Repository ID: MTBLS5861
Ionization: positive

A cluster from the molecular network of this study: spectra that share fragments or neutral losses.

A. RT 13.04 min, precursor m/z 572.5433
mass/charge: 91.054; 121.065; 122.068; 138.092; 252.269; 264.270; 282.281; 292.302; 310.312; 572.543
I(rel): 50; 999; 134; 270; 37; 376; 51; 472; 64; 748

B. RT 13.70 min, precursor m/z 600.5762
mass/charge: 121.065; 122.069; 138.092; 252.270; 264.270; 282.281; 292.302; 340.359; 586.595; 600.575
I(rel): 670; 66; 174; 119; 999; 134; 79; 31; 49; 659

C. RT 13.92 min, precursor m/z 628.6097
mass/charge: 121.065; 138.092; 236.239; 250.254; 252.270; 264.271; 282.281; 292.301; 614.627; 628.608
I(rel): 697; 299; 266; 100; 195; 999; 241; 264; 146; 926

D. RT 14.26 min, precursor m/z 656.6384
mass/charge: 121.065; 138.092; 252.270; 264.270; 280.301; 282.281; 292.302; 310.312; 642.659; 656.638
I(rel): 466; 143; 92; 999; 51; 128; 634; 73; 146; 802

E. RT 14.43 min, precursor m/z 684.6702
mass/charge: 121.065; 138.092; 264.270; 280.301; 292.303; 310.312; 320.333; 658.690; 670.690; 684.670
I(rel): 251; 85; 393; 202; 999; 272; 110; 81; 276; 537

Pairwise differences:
C - B: 28.034 (+C2H4)
D - B: 56.062 (+C4H8)
B - A: 28.033 (+C2H4)
E - C: 56.061 (+C4H8)

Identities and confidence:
B: [M+H-H2O]+ of Cer 18:1;O2/22:2, C40H75NO3 (rule-based lipid annotation).
C: Head-group and chain ions give ceramide: Cer 18:1;O2/24:2, C42H79NO3, [M+H-H2O]+.
D: ceramide; Cer 44:3;O2; C44H83NO3; [M+H-H2O]+.
A: Cer 38:3;O2, C38H71NO3, [M+H-H2O]+; ceramide by its class-specific fragments.
E: Main product ions: 320.333 C22H42N+, 310.312 C20H40NO+, 280.301 C19H38N+, 264.270 C18H34N+, 138.092 C8H12NO+, 121.065 C8H9O+. [M+H-H2O]+ of Cer 46:3;O2, C46H87NO3 (rule-based lipid annotation). Sum composition; the individual chains are not resolved.
